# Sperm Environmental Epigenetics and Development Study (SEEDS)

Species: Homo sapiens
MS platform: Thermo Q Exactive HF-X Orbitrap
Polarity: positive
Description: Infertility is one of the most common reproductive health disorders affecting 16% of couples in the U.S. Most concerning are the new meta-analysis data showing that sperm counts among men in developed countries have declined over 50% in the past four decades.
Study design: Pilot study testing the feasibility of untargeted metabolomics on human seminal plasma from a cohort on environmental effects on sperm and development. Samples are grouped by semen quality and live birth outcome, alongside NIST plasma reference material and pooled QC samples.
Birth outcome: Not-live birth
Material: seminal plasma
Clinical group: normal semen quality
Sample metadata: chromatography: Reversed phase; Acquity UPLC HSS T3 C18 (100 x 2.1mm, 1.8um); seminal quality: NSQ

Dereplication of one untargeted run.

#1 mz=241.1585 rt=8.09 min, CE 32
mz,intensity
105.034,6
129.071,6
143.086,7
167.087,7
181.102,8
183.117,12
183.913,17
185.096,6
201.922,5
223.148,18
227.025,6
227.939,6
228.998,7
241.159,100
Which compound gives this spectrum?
Ion formula C17H21O+; adduct and structure open. (p = 0.99).
Peak assignments: 105.034 C7H5O+ | 143.086 C11H11+ (loss of C6H10O) | 181.102 C14H13+ (loss of C3H8O) | 183.117 C14H15+ (loss of C3H6O) | 185.096 C13H13O+ (loss of C4H8) | 223.148 C17H19+ (loss of H2O) | 241.159 C17H21O+ precursor

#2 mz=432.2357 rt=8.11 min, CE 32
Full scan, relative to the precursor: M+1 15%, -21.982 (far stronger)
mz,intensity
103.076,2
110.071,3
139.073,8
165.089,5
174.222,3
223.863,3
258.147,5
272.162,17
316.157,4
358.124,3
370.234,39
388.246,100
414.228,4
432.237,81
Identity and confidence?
C22H35NNaO6+; most likely C22H35NO6 as [M+Na]+. No structure assigned. (p = 0.96).
Peak assignments: 139.073 C6H12NaO2+ | 165.089 C8H14NaO2+ | 258.147 C14H21NNaO2+ | 272.162 C15H23NNaO2+ | 388.246 C21H35NNaO4+ (loss of CO2) | 432.237 C22H35NNaO6+ precursor

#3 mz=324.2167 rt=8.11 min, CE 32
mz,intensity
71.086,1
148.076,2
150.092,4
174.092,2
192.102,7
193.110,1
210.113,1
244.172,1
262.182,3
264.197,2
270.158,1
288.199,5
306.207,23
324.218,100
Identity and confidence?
Ion formula C18H30NO4+; adduct and structure open. (p = 0.99).
Peak assignments: 71.086 C5H11+ | 148.076 C9H10NO+ | 150.092 C9H12NO+ | 174.092 C11H12NO+ | 192.102 C11H14NO2+ | 210.113 C11H16NO3+ | 306.207 C18H28NO3+ (loss of H2O) | 324.218 C18H30NO4+ precursor

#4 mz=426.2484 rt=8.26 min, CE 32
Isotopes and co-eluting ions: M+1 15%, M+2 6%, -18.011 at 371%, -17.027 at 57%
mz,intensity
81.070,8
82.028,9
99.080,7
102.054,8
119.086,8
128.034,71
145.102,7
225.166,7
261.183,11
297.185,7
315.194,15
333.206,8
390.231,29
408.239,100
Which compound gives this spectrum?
Ion formula C22H36NO7+; adduct and structure open. (p = 0.95).
Peak assignments: 81.070 C6H9+ | 82.028 C4H4NO+ | 99.080 C6H11O+ | 102.054 C4H8NO2+ | 119.086 C9H11+ | 128.034 C5H6NO3+ | 145.102 C11H13+ | 297.185 C20H25O2+ | 333.206 C20H29O4+ (loss of C2H7NO3) | 408.239 C22H34NO6+ (loss of H2O)

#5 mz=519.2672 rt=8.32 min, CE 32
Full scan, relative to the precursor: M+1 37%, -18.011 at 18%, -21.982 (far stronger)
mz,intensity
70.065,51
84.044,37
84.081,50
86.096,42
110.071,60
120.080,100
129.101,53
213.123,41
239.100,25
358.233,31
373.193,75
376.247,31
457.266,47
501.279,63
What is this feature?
Ion formula C25H40N2NaO8+; adduct and structure open. This ion alone may not settle the call. (p = 0.93).
Peak assignments: 70.065 C4H8N+ | 84.044 C4H6NO+ | 84.081 C5H10N+ | 86.096 C5H12N+ | 120.080 C8H10N+ | 129.101 C6H13N2O+ | 213.123 C10H17N2O3+ | 239.100 C9H16N2NaO4+ | 376.247 C20H35NNaO4+ | 457.266 C24H38N2NaO5+ (loss of CH2O3)
